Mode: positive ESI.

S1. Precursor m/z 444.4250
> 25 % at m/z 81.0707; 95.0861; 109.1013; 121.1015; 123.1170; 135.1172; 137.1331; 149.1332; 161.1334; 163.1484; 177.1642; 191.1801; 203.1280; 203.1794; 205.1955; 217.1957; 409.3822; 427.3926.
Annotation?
The ion is C30H54NO+. Class: Prenol lipids. Retention time: 16.2 min.
Assigned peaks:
81.0707: C6H9+
95.0861: C7H11+
109.1013: C8H13+
123.1170: C9H15+
135.1172: C10H15+
137.1331: C10H17+
161.1334: C12H17+
163.1484: C12H19+
177.1642: C13H21+
191.1801: C14H23+
203.1794: C15H23+
205.1955: C15H25+
217.1957: C16H25+
409.3822: C30H49+
427.3926: C30H51O+
Chance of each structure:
0.26 2,3-Oxidosqualene, CC(C)=CCCC(C)=CCCC(C)=CCCC=C(C)CCC=C(C)CCC1OC1(C)C as [M+NH4]+
0.04 CC(C)=CCCC(C)(O)C1CCC2(C)C1CCC1C3(C)CCC(N)C(C)(C)C3CCC12C as [M+H]+
0.70 not listed

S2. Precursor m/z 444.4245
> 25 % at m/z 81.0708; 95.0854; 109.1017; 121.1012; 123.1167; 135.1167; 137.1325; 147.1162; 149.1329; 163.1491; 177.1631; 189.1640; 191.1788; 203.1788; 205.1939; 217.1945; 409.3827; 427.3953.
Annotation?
The ion is C30H54NO+. Class: Prenol lipids. Retention time: 16.2 min.
Assigned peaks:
81.0708: C6H9+
95.0854: C7H11+
109.1017: C8H13+
123.1167: C9H15+
135.1167: C10H15+
137.1325: C10H17+
163.1491: C12H19+
177.1631: C13H21+
189.1640: C14H21+
191.1788: C14H23+
203.1788: C15H23+
217.1945: C16H25+
409.3827: C30H49+
427.3953: C30H51O+

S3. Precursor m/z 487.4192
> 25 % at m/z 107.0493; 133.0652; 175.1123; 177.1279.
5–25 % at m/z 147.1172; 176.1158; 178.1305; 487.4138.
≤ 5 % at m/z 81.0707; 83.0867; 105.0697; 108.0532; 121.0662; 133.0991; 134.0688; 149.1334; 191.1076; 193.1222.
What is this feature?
Ion formula probably C32H55O3+. Another ion of the same compound would help confirm this. Retention time: 16.2 min.
Assigned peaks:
81.0707: C6H9+
107.0493: C7H7O+
133.0652: C9H9O+
175.1123: C12H15O+
177.1279: C12H17O+
487.4138: C32H55O3+ precursor

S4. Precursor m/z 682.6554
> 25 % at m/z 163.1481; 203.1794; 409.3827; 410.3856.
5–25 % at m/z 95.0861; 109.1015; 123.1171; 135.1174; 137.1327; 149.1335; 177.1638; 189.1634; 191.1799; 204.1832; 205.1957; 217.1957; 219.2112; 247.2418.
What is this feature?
Ion C46H84NO2+, likely [M+NH4]+ of C46H80O2; structure open. Retention time: 16.3 min.
Assigned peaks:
95.0861: C7H11+
109.1015: C8H13+
123.1171: C9H15+
135.1174: C10H15+
137.1327: C10H17+
163.1481: C12H19+
177.1638: C13H21+
189.1634: C14H21+
191.1799: C14H23+
203.1794: C15H23+
205.1957: C15H25+
217.1957: C16H25+
219.2112: C16H27+
247.2418: C18H31+
409.3827: C30H49+

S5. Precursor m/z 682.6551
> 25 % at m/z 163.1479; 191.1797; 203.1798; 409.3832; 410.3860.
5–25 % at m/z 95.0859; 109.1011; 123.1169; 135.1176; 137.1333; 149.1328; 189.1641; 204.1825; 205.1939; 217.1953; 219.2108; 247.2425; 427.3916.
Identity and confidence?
Ion C46H84NO2+, likely [M+NH4]+ of C46H80O2; structure open. Retention time: 16.4 min.
Assigned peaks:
95.0859: C7H11+
109.1011: C8H13+
123.1169: C9H15+
135.1176: C10H15+
137.1333: C10H17+
163.1479: C12H19+
189.1641: C14H21+
191.1797: C14H23+
203.1798: C15H23+
217.1953: C16H25+
219.2108: C16H27+
247.2425: C18H31+
409.3832: C30H49+

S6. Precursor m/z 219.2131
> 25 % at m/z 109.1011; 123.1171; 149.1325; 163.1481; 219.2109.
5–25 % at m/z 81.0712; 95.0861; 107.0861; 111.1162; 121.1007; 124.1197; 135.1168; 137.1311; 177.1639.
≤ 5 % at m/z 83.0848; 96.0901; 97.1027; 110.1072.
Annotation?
The ion is C16H27+. Retention time: 16.4 min.
Assigned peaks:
83.0848: C6H11+
95.0861: C7H11+
107.0861: C8H11+
109.1011: C8H13+
111.1162: C8H15+
123.1171: C9H15+
135.1168: C10H15+
163.1481: C12H19+
177.1639: C13H21+
219.2109: C16H27+ precursor

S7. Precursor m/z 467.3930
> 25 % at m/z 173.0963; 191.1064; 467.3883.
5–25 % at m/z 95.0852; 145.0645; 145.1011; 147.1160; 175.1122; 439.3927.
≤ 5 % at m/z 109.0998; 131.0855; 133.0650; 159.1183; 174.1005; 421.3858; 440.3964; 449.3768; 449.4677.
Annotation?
The ion is C32H51O2+. Retention time: 16.5 min.
Assigned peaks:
95.0852: C7H11+
131.0855: C10H11+
133.0650: C9H9O+
145.0645: C10H9O+
145.1011: C11H13+
173.0963: C12H13O+
175.1122: C12H15O+
191.1064: C12H15O2+
439.3927: C31H51O+
449.3768: C32H49O+
467.3883: C32H51O2+ precursor

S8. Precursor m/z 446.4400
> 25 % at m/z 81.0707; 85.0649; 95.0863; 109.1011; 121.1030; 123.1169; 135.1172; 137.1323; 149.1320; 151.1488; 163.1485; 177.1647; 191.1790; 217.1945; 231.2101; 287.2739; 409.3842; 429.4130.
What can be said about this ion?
Ion C30H56NO+, likely [M+NH4]+ of C30H52O; structure open. Retention time: 16.6 min.
Assigned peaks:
81.0707: C6H9+
85.0649: C5H9O+
95.0863: C7H11+
109.1011: C8H13+
123.1169: C9H15+
135.1172: C10H15+
137.1323: C10H17+
151.1488: C11H19+
163.1485: C12H19+
177.1647: C13H21+
191.1790: C14H23+
217.1945: C16H25+
231.2101: C17H27+
287.2739: C21H35+

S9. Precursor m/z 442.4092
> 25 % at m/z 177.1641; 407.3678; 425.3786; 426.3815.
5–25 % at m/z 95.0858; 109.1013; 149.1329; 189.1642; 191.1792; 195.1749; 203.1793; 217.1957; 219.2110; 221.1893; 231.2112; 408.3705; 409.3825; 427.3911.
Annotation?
The ion is C30H52NO+. Another ion of the same compound would help confirm this. Retention time: 16.7 min.
Assigned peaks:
95.0858: C7H11+
109.1013: C8H13+
177.1641: C13H21+
189.1642: C14H21+
191.1792: C14H23+
195.1749: C13H23O+
203.1793: C15H23+
217.1957: C16H25+
219.2110: C16H27+
221.1893: C15H25O+
231.2112: C17H27+
407.3678: C30H47+
425.3786: C30H49O+

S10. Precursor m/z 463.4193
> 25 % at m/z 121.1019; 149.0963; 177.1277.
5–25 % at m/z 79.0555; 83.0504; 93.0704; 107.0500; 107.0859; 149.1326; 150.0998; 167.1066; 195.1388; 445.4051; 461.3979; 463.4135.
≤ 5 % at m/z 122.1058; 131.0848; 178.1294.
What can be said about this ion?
Ion formula probably C30H55O3+. Retention time: 16.7 min.
Assigned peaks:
93.0704: C7H9+
107.0500: C7H7O+
107.0859: C8H11+
131.0848: C10H11+
149.0963: C10H13O+
167.1066: C10H15O2+
177.1277: C12H17O+
195.1388: C12H19O2+
445.4051: C30H53O2+
463.4135: C30H55O3+ precursor

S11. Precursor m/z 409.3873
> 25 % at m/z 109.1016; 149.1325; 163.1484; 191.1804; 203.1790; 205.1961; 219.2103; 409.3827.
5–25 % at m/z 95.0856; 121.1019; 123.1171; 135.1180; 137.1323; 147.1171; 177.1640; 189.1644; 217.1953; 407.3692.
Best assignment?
The ion is C30H49+. Retention time: 16.7 min.
Assigned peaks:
95.0856: C7H11+
109.1016: C8H13+
123.1171: C9H15+
135.1180: C10H15+
137.1323: C10H17+
163.1484: C12H19+
177.1640: C13H21+
189.1644: C14H21+
191.1804: C14H23+
203.1790: C15H23+
205.1961: C15H25+
217.1953: C16H25+
219.2103: C16H27+
409.3827: C30H49+ precursor

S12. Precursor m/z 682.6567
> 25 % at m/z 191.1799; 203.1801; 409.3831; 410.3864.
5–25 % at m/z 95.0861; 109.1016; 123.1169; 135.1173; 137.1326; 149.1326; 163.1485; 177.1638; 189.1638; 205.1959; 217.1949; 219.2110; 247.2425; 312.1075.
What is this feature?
Ion C46H84NO2+, likely [M+NH4]+ of C46H80O2; structure open. Retention time: 16.7 min.
Assigned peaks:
95.0861: C7H11+
109.1016: C8H13+
123.1169: C9H15+
135.1173: C10H15+
137.1326: C10H17+
163.1485: C12H19+
177.1638: C13H21+
189.1638: C14H21+
191.1799: C14H23+
203.1801: C15H23+
205.1959: C15H25+
217.1949: C16H25+
219.2110: C16H27+
247.2425: C18H31+
409.3831: C30H49+

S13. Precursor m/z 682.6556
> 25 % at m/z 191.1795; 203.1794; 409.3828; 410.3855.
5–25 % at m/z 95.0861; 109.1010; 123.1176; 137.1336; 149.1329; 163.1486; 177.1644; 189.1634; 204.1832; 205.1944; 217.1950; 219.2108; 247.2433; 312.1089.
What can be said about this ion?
Ion C46H84NO2+, likely [M+NH4]+ of C46H80O2; structure open. Retention time: 16.7 min.
Assigned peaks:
95.0861: C7H11+
109.1010: C8H13+
123.1176: C9H15+
137.1336: C10H17+
163.1486: C12H19+
177.1644: C13H21+
189.1634: C14H21+
191.1795: C14H23+
203.1794: C15H23+
205.1944: C15H25+
217.1950: C16H25+
219.2108: C16H27+
247.2433: C18H31+
409.3828: C30H49+

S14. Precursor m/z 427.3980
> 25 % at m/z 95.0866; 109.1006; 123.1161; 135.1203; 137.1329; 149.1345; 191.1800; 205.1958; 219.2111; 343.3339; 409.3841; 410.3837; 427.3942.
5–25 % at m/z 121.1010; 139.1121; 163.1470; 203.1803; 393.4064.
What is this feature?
Ion C30H51O+, likely [M+H]+ of C30H50O; structure open. Class: Prenol lipids. Retention time: 16.8 min.
Assigned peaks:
95.0866: C7H11+
109.1006: C8H13+
123.1161: C9H15+
137.1329: C10H17+
139.1121: C9H15O+
191.1800: C14H23+
203.1803: C15H23+
205.1958: C15H25+
219.2111: C16H27+
409.3841: C30H49+
427.3942: C30H51O+ precursor

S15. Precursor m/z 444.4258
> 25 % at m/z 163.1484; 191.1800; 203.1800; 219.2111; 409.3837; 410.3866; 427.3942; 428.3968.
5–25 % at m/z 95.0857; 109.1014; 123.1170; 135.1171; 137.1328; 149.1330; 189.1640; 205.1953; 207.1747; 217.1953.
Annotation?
The ion is C30H54NO+. Retention time: 16.9 min.
Assigned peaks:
95.0857: C7H11+
109.1014: C8H13+
123.1170: C9H15+
135.1171: C10H15+
137.1328: C10H17+
163.1484: C12H19+
189.1640: C14H21+
191.1800: C14H23+
203.1800: C15H23+
205.1953: C15H25+
207.1747: C14H23O+
217.1953: C16H25+
219.2111: C16H27+
409.3837: C30H49+
427.3942: C30H51O+

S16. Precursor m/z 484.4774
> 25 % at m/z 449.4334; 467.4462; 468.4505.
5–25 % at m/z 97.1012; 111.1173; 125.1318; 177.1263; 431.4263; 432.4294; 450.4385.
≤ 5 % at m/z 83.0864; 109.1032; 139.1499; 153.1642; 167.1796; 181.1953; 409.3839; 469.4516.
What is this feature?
Ion C30H62NO3+, likely [M+NH4]+ of C30H58O3; structure open. Retention time: 17.0 min.
Assigned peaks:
83.0864: C6H11+
97.1012: C7H13+
111.1173: C8H15+
125.1318: C9H17+
153.1642: C11H21+
431.4263: C30H55O+
467.4462: C30H59O3+

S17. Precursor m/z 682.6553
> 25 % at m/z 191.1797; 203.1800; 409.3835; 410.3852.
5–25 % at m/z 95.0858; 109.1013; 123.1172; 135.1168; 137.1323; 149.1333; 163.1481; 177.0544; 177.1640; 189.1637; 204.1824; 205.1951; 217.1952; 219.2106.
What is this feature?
Ion C46H84NO2+, likely [M+NH4]+ of C46H80O2; structure open. Retention time: 17.1 min.
Assigned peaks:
95.0858: C7H11+
109.1013: C8H13+
123.1172: C9H15+
135.1168: C10H15+
137.1323: C10H17+
163.1481: C12H19+
177.1640: C13H21+
189.1637: C14H21+
191.1797: C14H23+
203.1800: C15H23+
205.1951: C15H25+
217.1952: C16H25+
219.2106: C16H27+
409.3835: C30H49+

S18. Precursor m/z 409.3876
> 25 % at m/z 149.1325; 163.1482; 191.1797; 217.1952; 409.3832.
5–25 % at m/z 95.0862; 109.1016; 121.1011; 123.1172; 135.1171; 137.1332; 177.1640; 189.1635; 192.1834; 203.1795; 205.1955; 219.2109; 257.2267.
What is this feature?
The ion is C30H49+. Retention time: 17.1 min.
Assigned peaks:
95.0862: C7H11+
109.1016: C8H13+
123.1172: C9H15+
135.1171: C10H15+
137.1332: C10H17+
163.1482: C12H19+
177.1640: C13H21+
189.1635: C14H21+
191.1797: C14H23+
203.1795: C15H23+
205.1955: C15H25+
217.1952: C16H25+
219.2109: C16H27+
257.2267: C19H29+
409.3832: C30H49+ precursor
Chance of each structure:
0.07 beta-amyrin, CC1(C)CCC2(C)CCC3(C)C(=CCC4C5(C)CCC(O)C(C)(C)C5CCC43C)C2C1 as [M+H-H2O]+
0.06 Dammarenediol II, CC(C)=CCCC(C)(O)C1CCC2(C)C1CCC1C3(C)CCC(O)C(C)(C)C3CCC12C as [M+H-2H2O]+
0.87 not listed

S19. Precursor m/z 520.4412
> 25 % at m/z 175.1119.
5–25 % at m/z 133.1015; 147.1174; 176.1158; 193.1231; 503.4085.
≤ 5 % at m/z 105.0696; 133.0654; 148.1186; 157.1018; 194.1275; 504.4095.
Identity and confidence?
Ion formula probably C32H58NO4+. Retention time: 17.1 min.
Assigned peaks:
133.1015: C10H13+
175.1119: C12H15O+
193.1231: C12H17O2+
503.4085: C32H55O4+

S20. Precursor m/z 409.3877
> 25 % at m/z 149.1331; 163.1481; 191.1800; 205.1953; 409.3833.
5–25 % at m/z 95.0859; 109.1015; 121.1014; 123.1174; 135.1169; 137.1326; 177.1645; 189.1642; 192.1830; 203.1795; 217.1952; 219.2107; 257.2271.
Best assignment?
The ion is C30H49+. Retention time: 17.1 min.
Assigned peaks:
95.0859: C7H11+
109.1015: C8H13+
123.1174: C9H15+
135.1169: C10H15+
137.1326: C10H17+
163.1481: C12H19+
177.1645: C13H21+
189.1642: C14H21+
191.1800: C14H23+
203.1795: C15H23+
205.1953: C15H25+
217.1952: C16H25+
219.2107: C16H27+
257.2271: C19H29+
409.3833: C30H49+ precursor
Chance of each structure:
0.07 beta-amyrin, CC1(C)CCC2(C)CCC3(C)C(=CCC4C5(C)CCC(O)C(C)(C)C5CCC43C)C2C1 as [M+H-H2O]+
0.06 Dammarenediol II, CC(C)=CCCC(C)(O)C1CCC2(C)C1CCC1C3(C)CCC(O)C(C)(C)C3CCC12C as [M+H-2H2O]+
0.87 not listed

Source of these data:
Organism: Euphorbia hyssopifolia
MS platform: Maxis II q-TOF
Preparation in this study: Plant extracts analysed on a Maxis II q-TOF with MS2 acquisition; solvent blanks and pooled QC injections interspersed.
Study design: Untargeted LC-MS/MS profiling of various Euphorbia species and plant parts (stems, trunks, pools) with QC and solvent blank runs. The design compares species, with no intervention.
Material: stem
Dataset: Various plant parts
